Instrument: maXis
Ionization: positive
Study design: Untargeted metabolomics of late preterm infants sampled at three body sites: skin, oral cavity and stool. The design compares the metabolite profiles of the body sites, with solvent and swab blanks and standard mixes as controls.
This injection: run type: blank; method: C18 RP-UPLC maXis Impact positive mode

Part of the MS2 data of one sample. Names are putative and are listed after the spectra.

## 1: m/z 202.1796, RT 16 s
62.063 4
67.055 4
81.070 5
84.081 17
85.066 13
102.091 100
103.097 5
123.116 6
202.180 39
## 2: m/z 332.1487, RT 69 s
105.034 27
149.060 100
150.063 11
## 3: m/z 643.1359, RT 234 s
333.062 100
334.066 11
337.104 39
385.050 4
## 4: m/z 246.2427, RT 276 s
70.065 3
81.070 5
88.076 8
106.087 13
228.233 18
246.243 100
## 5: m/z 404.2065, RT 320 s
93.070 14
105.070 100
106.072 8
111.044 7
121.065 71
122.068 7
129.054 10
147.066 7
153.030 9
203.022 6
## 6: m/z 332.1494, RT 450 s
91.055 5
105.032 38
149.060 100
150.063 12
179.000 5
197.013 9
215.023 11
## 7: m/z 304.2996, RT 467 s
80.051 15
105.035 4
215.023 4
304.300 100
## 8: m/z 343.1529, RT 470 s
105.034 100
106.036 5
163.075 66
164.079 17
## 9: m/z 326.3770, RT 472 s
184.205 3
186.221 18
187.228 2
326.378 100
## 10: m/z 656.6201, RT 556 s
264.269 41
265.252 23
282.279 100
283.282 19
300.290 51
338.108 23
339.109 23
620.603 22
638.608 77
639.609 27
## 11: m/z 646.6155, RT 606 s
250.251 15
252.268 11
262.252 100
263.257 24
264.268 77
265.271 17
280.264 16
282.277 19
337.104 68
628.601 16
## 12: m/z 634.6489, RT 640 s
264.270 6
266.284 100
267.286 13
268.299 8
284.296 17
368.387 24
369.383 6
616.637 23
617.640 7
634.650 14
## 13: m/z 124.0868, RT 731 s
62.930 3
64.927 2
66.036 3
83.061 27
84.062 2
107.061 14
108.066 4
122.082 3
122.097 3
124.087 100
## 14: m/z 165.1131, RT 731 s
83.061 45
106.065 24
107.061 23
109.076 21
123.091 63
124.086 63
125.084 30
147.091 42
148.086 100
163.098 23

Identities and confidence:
1 (202.1796): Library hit: 4-Hydroxy-1-(2-hydroxyethyl)-2,2,6,6-tetramethylpiperidine; C11H23NO2; [M+H]+; CC1(C)CC(O)CC(C)(C)N1CCO.
Annotated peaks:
202.180: precursor
123.116: C9H15+ (loss of C2H9NO2)
102.091: C5H12NO+
85.066: C5H9O+
84.081: C5H10N+ tetrahydropyridinium (piperidine type)
81.070: C6H9+
67.055: C5H7+
2 (332.1487): [M+NH4]+ of C18H18O5: Diethylene glycol dibenzoate, O=C(OCCOCCOC(=O)c1ccccc1)c1ccccc1. Class: Benzene and substituted derivatives.
Annotated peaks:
149.060: C9H9O2+ (piece *CCOC(=O)c1ccccc1)
105.034: C7H5O+ benzoyl
Possible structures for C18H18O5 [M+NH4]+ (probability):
0.97 Diethylene glycol dibenzoate, O=C(OCCOCCOC(=O)c1ccccc1)c1ccccc1
0.03 other
3 (643.1359): Ion formula C24H28N8NaO8S2+; adduct and structure open.
4 (246.2427): Ion formula C14H32NO2+; adduct and structure open.
Annotated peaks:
246.243: precursor
228.233: C14H30NO+ (loss of H2O)
81.070: C6H9+
5 (404.2065): C22H30NO6+; most likely C22H26O6 as [M+NH4]+. No structure assigned.
Annotated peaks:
147.066: C6H11O4+
129.054: C6H9O3+
121.065: C8H9O+
111.044: C6H7O2+
105.070: C8H9+
93.070: C7H9+
Possible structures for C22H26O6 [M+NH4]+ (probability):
0.47 Cc1ccc(C2OC3COC(c4ccc(C)cc4)OC3C(C(O)CO)O2)cc1
0.09 Cc1ccc(C2OCC(C(O)C(O)C3COC(c4ccc(C)cc4)O3)O2)cc1
0.04 Cc1ccccc1C1OC2COC(c3ccccc3C)OC2C(C(O)CO)O1
0.03 Cc1ccc(C2OCC(C3OC(c4ccc(C)cc4)OC3C(O)CO)O2)cc1
0.37 other
6 (332.1494): [M+NH4]+ of C18H18O5: Diethylene glycol dibenzoate, O=C(OCCOCCOC(=O)c1ccccc1)c1ccccc1.
Annotated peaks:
149.060: C9H9O2+ (piece *CCOC(=O)c1ccccc1)
105.032: C7H5O+ benzoyl
91.055: C7H7+
Possible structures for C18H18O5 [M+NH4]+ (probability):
0.96 Diethylene glycol dibenzoate, O=C(OCCOCCOC(=O)c1ccccc1)c1ccccc1
0.04 other
7 (304.2996): Ion formula C21H38N+; adduct and structure open.
Annotated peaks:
304.300: precursor
80.051: C5H6N+
8 (343.1529): [M+H]+ of C20H22O5: Di(propylene glycol) dibenzoate, CC(COCC(C)OC(=O)c1ccccc1)OC(=O)c1ccccc1, or an isomer much like it.
Annotated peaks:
163.075: C10H11O2+
105.034: C7H5O+
Possible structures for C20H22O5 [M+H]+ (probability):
0.30 Di(propylene glycol) dibenzoate, CC(COCC(C)OC(=O)c1ccccc1)OC(=O)c1ccccc1
0.15 2-(2-benzoyloxypropoxy)propyl benzoate, CC(COC(=O)c1ccccc1)OCC(C)OC(=O)c1ccccc1
0.11 3-(3-benzoyloxypropoxy)propyl benzoate, O=C(OCCCOCCCOC(=O)c1ccccc1)c1ccccc1
0.06 2-(1-benzoyloxypropan-2-yloxy)propyl benzoate, CC(COC(=O)c1ccccc1)OC(C)COC(=O)c1ccccc1
0.38 other
9 (326.3770): [M]+ of C22H48N: Didecyl-dimethylammonium, CCCCCCCCCC[N+](C)(C)CCCCCCCCCC, or an isomer much like it.
Annotated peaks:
326.378: precursor
186.221: C12H28N+
184.205: C12H26N+
Possible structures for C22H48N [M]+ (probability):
0.96 Didecyl-dimethylammonium, CCCCCCCCCC[N+](C)(C)CCCCCCCCCC
0.04 other
10 (656.6201): C40H82NO5+; most likely C40H81NO5 as [M+H]+. No structure assigned. Class: Sphingolipids.
Annotated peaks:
638.608: C40H80NO4+ (loss of H2O)
620.603: C40H78NO3+ (loss of 2 H2O)
300.290: C18H38NO2+
282.279: C18H36NO+
265.252: C18H33O+
264.269: C18H34N+
11 (646.6155): Fragments are those of a ceramide. Mass fits Cer 42:3;O2, C42H79NO3, as [M+H]+.
Annotated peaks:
628.601: C42H78NO2+ (loss of H2O)
282.277: C18H36NO+
280.264: C18H34NO+
264.268: C18H34N+
262.252: C18H32N+
252.268: C17H34N+
250.251: C17H32N+
12 (634.6489): Ion formula C42H84NO2+; adduct and structure open.
Annotated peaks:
634.650: precursor
616.637: C42H82NO+ (loss of H2O)
368.387: C24H50NO+
284.296: C18H38NO+
268.299: C18H38N+
266.284: C18H36N+
264.270: C18H34N+
13 (124.0868): Ion formula C6H10N3+; adduct and structure open.
Annotated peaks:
107.061: C6H7N2+ (loss of NH3)
83.061: C4H7N2+ (loss of C2H3N)
14 (165.1131): Tentative composition C8H13N4+.
Annotated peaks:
148.086: C8H10N3+ (loss of NH3)
124.086: C6H10N3+ (loss of C2H3N)
123.091: C7H11N2+ (loss of CH2N2)
109.076: C6H9N2+ (loss of C2H4N2)
107.061: C6H7N2+ (loss of C2H6N2)
106.065: C7H8N+ (loss of CH5N3)
83.061: C4H7N2+ (loss of C4H6N2)
